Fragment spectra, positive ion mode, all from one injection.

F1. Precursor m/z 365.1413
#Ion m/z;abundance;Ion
81.0699;6;C6H9+
97.0649;6;C6H9O+
155.0854;5;C12H11+
157.1013;11;C12H13+
159.1170;5;C12H15+
171.1163;6;C13H15+
201.1274;6;
223.1480;16;
225.1272;10;C16H17O+
239.1789;4;C18H23+
249.1634;10;
267.1742;100;C19H23O+ loss of H2O4S
285.1845;6;C19H25O2+ loss of SO3
365.1428;8;C19H25O5S+ precursor
ID: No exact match. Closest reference: testosterone sulfate, CC12CCC(=O)C=C1CCC1C2CCC2(C)C(OS(=O)(=O)O)CCC12 ([M+H]+ 369.1730), shifted by -4.0313 (-H4). So [M+H]+ of C19H24O5S. The scaffold is a hypothesis. Retention time: 11.1 min.

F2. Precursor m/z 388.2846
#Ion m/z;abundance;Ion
94.0321;9;
100.0757;20;C5H10NO+
157.1012;8;C12H13+
209.1328;12;C16H17+
227.1429;17;C16H19O+
235.1479;9;
253.1586;15;
300.2323;10;C20H30NO+ loss of C4H8O2
317.2262;44;C24H29+ loss of H9NO3
335.2366;100;C24H31O+ loss of 2 H2O + NH3
352.2639;65;C24H34NO+ loss of 2 H2O
353.2469;34;C24H33O2+ loss of H2O + NH3
370.2756;51;
388.2818;22;C24H38NO3+ precursor
ID: The ion is C24H38NO3+. Retention time: 11.1 min.

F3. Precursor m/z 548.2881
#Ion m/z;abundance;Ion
126.0218;27;C2H8NO3S+
153.9991;100;C2H4NO7+
297.2201;34;
333.2211;46;C24H29O+
351.2320;69;C24H31O2+
361.1658;21;
369.2429;44;C24H33O3+
425.2282;42;
450.2129;36;
458.2356;19;C26H36NO4S+ loss of H10O5
459.1317;39;
476.2465;41;C26H38NO5S+ loss of H8O4
494.2569;99;C26H40NO6S+ loss of 3 H2O
512.2702;22;
ID: The ion is C26H46NO9S+. Retention time: 11.1 min.

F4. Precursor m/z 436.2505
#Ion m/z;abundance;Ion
122.0270;22;C3H8NO2S+
186.0583;45;C8H12NO2S+
211.1481;33;C16H19+
229.1588;13;C16H21O+
253.1949;22;C19H25+
271.2054;20;C19H27O+
279.2105;100;C21H27+
297.2211;81;C21H29O+
311.1815;28;
329.1926;38;C21H29OS+
347.2028;37;C21H31O2S+ loss of C3H7NO2
400.2294;23;C24H34NO2S+ loss of 2 H2O
418.2409;59;C24H36NO3S+ loss of H2O
436.2527;85;C24H38NO4S+ precursor
ID: The ion is C24H38NO4S+. Retention time: 11.1 min.

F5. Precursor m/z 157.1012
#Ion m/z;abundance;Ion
69.0701;1;
93.0700;1;
95.0853;1;
97.0649;1;
111.0805;2;
115.0541;1;C9H7+ loss of C3H6
115.9643;1;
128.0621;1;
129.0699;13;C10H9+ loss of C2H4
139.0752;1;
141.0699;3;C11H9+ loss of CH4
142.0778;31;C11H10+•
155.0857;1;
157.1012;100;C12H13+ precursor
ID: The ion is C12H13+. Retention time: 11.1 min.

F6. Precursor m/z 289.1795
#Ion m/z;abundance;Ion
95.0854;14;C7H11+
131.0854;13;C10H11+
133.1016;15;C10H13+
159.1166;15;C12H15+
211.1477;17;C16H19+ loss of C2H6O3
213.1278;13;C15H17O+ loss of C3H8O2
225.1624;18;
229.1584;15;C16H21O+ loss of C2H4O2
243.1747;19;C17H23O+ loss of CH2O2
253.1598;19;
253.1951;25;
271.1690;53;C18H23O2+ loss of H2O
271.2047;30;
289.1804;100;C18H25O3+ precursor
ID: The ion is C18H25O3+. Retention time: 11.1 min.

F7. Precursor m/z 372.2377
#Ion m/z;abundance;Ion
60.0810;9;C3H10N+
85.0283;9;C4H5O2+
123.1169;5;C9H15+
133.1010;4;C10H13+
147.1167;12;C11H15+
165.1274;6;C11H17O+
169.1224;5;C10H17O2+
175.1118;4;C12H15O+
193.1223;22;C12H17O2+
229.1429;6;C12H21O4+
295.1539;3;C16H23O5+ loss of C3H11NO
313.1642;4;C16H25O6+ loss of C3H9N
354.2498;10;
372.2363;100;C19H34NO6+ precursor
ID: Lipid: CAR 12:2;O2 (C19H33NO6, [M+H]+). Retention time: 11.1 min.

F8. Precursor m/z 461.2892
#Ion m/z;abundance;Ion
81.0699;58;C6H9+
95.0855;24;C7H11+
111.0804;50;C7H11O+
127.0754;37;C7H11O2+
145.0859;49;C7H13O3+
257.1901;29;C18H25O+
269.1896;65;C19H25O+
285.1845;25;C19H25O2+
287.2005;83;C19H27O2+
315.1953;61;C20H27O3+
407.2577;38;C27H35O3+ loss of 3 H2O
425.2677;42;C27H37O4+ loss of 2 H2O
443.2787;100;C27H39O5+ loss of H2O
461.2923;82;C27H41O6+ precursor
ID: The ion is C27H41O6+. Retention time: 11.2 min.

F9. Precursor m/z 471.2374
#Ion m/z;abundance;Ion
135.1168;13;C10H15+
157.0648;25;C11H9O+
253.1585;100;C18H21O+
255.1741;22;C18H23O+
263.1429;14;C19H19O+
281.1534;53;C19H21O2+
299.1640;44;C19H23O3+
327.1588;23;C20H23O4+
389.2105;24;C26H29O3+ loss of CH6O4
407.2214;26;C26H31O4+ loss of CH2O2 + H2O
425.2315;17;C26H33O5+ loss of CH2O2
435.2163;17;C27H31O5+ loss of 2 H2O
453.2270;40;C27H33O6+ loss of H2O
471.2366;35;C27H35O7+ precursor
ID: The ion is C27H35O7+. Retention time: 11.2 min.

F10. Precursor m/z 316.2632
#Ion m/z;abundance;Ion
60.0446;9;C2H6NO+
81.0698;2;C6H9+
86.0600;19;C4H8NO+
135.1168;3;C10H15+
145.1011;2;C11H13+
171.1168;2;C13H15+
199.1479;2;C15H19+
255.2106;2;C19H27+ loss of C2H7NO
269.2261;7;C20H29+ loss of CH5NO
281.2262;15;C21H29+ loss of H2O + NH3
298.2236;2;
298.2528;15;C21H32N+ loss of H2O
299.2365;5;C21H31O+ loss of NH3
316.2633;100;C21H34NO+ precursor
ID: Likely formula C21H33NO ([M+H]+, ion C21H34NO+). Retention time: 11.2 min.
Chance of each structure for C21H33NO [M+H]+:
  CC12CCC(O)CC1=CCC1C2CCC2(C)C(C3CN3)CCC12 (0.18)
  CC1NCC23CCC4C(CC=C5CC(O)CCC54C)C2CCC13 (0.06)
  none of these (0.76)

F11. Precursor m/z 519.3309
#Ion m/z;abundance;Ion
95.0492;56;C6H7O+
107.0856;65;C8H11+
109.1012;80;C8H13+
119.0855;57;C9H11+
121.1012;78;C9H13+
125.0962;62;C8H13O+
127.1117;74;C8H15O+
133.1012;63;C10H13+
137.0962;100;C9H13O+
149.0961;71;C10H13O+
155.1066;62;C9H15O2+
163.1120;53;C11H15O+
483.3159;77;
501.3287;69;
ID: The ion is C30H47O7+. Retention time: 11.2 min.

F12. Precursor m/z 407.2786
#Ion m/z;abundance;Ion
81.0698;22;C6H9+
121.0647;22;C8H9O+
133.1012;19;C10H13+
147.0801;17;C10H11O+
147.1164;17;C11H15+
157.1011;17;C12H13+
159.1163;20;C12H15+
247.1687;25;C16H23O2+
327.1947;24;C21H27O3+ loss of C3H12O2
335.2360;28;C24H31O+ loss of H8O4
353.2464;100;C24H33O2+ loss of 3 H2O
371.2580;86;C24H35O3+ loss of 2 H2O
389.2007;35;
389.2716;25;
ID: Likely formula C24H38O5 ([M+H]+, ion C24H39O5+). Retention time: 11.3 min.
Chance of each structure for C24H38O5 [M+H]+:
  CC(CCC(=O)O)C1CCC2C3C(O)C(=O)C4CC(O)CCC4(C)C3CCC12C (0.06)
  3-Dehydrocholic acid, CC(CCC(=O)O)C1CCC2C3C(O)CC4CC(=O)CCC4(C)C3CC(O)C12C (0.04)
  CC(CCC(=O)O)C1CCC2C3C(O)CC4CC(O)CCC4(C)C3C(=O)CC12C (0.03)
  none of these (0.87)

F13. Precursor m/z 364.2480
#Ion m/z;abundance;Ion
60.0447;53;C2H6NO+
76.0393;6;C2H6NO2+
233.0564;6;
269.1898;18;C19H25O+ loss of C2H9NO3
271.2051;15;C19H27O+ loss of C2H7NO3
281.1881;9;
299.1997;28;C20H27O2+ loss of CH7NO2
311.2011;8;C21H27O2+ loss of 2 H2O + NH3
317.2108;97;C20H29O3+ loss of CH5NO
328.2285;11;
329.2117;22;C21H29O3+ loss of H2O + NH3
335.2216;8;C20H31O4+ loss of CH3N
346.2393;14;
364.2492;100;C21H34NO4+ precursor
ID: The ion is C21H34NO4+. Class: Steroids and steroid derivatives. Retention time: 11.3 min.

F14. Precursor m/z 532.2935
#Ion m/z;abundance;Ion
122.0266;15;C3H8NO2S+
126.0219;49;C2H8NO3S+
138.0221;9;C3H8NO3S+
148.0035;27;
208.0647;17;C7H14NO4S+
253.1588;13;C18H21O+
317.2267;24;C24H29+
335.2365;100;C24H31O+
353.2471;38;C24H33O2+
407.2193;56;
460.2517;70;C26H38NO4S+ loss of H8O4
478.2620;74;C26H40NO5S+ loss of 3 H2O
496.2763;29;
514.2861;8;
ID: Likely formula C26H45NO8S ([M+H]+, ion C26H46NO8S+). Class: Steroids and steroid derivatives. Retention time: 11.3 min.
Chance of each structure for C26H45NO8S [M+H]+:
  CC(CCC(=O)NCCS(=O)(=O)O)C1CCC2C3C(O)CC4C(O)C(O)CCC4(C)C3CC(O)C12C (0.05)
  CC(CCC(=O)NCCS(=O)(=O)O)C1CCC2C3C(O)C(O)C4CC(O)CCC4(C)C3CC(O)C12C (in silico) (0.04)
  CC(CCC(=O)NCCS(=O)(=O)O)C1CCC2(O)C3C(O)CC4CC(O)CC(O)C4(C)C3CCC12C (0.04)
  none of these (0.87)

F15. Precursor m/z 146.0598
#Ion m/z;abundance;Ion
91.0541;5;C7H7+ loss of C2HNO
100.0212;2;
100.0473;3;
100.0756;6;
105.0699;3;
118.0651;100;C8H8N+ loss of CO
122.0191;2;
131.0491;3;
146.0598;53;C9H8NO+ precursor
ID: The ion is C9H8NO+. Retention time: 11.3 min.

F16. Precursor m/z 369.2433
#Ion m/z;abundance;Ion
95.0854;7;C7H11+
107.0854;8;C8H11+
121.0647;22;C8H9O+
147.0804;20;C10H11O+
161.0961;7;C11H13O+
173.0961;18;C12H13O+
227.1425;9;C16H19O+
235.1685;9;C15H23O2+
253.1944;8;C19H25+
271.2051;8;C19H27O+ loss of C5H6O2
299.2002;17;C20H27O2+ loss of C4H6O
333.2212;29;C24H29O+ loss of 2 H2O
351.2313;59;C24H31O2+ loss of H2O
369.2420;100;C24H33O3+ precursor
ID: Best ion formula, uncertain: C24H33O3+. Retention time: 11.3 min.

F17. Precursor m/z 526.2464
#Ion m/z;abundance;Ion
126.0219;100;C2H8NO3S+
137.0598;34;C8H9O2+
151.0754;18;C9H11O2+
187.0754;17;C12H11O2+
189.0910;93;C12H13O2+
208.0636;51;C7H14NO4S+
217.1587;45;C15H21O+
229.1586;23;C16H21O+
241.1584;27;C17H21O+
342.1731;39;C17H28NO4S+
347.1999;32;C24H27O2+
365.2106;87;C24H29O3+
490.2251;63;C26H36NO6S+ loss of 2 H2O
508.2340;42;
ID: Best ion formula, uncertain: C26H40NO8S+. Class: Steroids and steroid derivatives. Retention time: 11.3 min.

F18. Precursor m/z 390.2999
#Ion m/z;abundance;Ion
100.0757;31;C5H10NO+
121.1011;21;C9H13+
159.1170;30;C12H15+
161.1321;25;C12H17+
173.1326;21;C13H17+
267.1752;28;
301.1430;48;
319.2407;41;
337.2520;100;C24H33O+ loss of 2 H2O + NH3
354.2480;25;
354.2841;99;
355.2618;24;C24H35O2+ loss of H2O + NH3
372.2610;49;
390.2960;28;C24H40NO3+ precursor
ID: The ion is C24H40NO3+. Class: Steroids and steroid derivatives. Retention time: 11.3 min.
Chance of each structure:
  CC(CCC(N)=O)C1CCC2C3C(O)CC4CC(O)CCC4(C)C3CC(O)C12C as [M+H-H2O]+ (0.14)
  CC(CCC(N)=O)C1CCC2C3C(=O)CC4CC(O)CCC4(C)C3CCC12C as [M+H]+ (0.12)
  none of these (0.74)

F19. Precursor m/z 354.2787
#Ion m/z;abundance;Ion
81.0698;14;C6H9+
100.0757;30;C5H10NO+
121.1011;13;C9H13+
145.1012;25;C11H13+
147.1166;14;C11H15+
159.1168;30;C12H15+
161.1325;37;C12H17+
185.1326;18;C14H17+
199.1479;32;C15H19+
211.1481;24;C16H19+
229.1591;14;C16H21O+
319.2411;52;C24H31+ loss of H2O + NH3
337.2521;78;C24H33O+ loss of NH3
354.2789;100;C24H36NO+ precursor
ID: Likely formula C24H39NO3 ([M+H-2H2O]+, ion C24H36NO+). Retention time: 11.3 min.

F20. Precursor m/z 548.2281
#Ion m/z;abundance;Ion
58.9129;5;
148.0038;50;
361.2137;10;C23H30NaO2+
387.1935;7;
394.1644;5;
405.2033;38;
423.2136;95;C24H32NaO5+
425.2298;14;C24H34NaO5+
450.2743;42;
468.2854;20;
512.2072;9;
512.2827;5;
530.2175;100;C26H37NNaO7S+ loss of H2O
548.2262;52;C26H39NNaO8S+ precursor
ID: Likely formula C26H39NO8S ([M+Na]+, ion C26H39NNaO8S+). Class: Steroids and steroid derivatives. Retention time: 11.3 min.

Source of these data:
Organism: Homo sapiens
Method: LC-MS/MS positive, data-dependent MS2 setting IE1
Material: meconium
Study: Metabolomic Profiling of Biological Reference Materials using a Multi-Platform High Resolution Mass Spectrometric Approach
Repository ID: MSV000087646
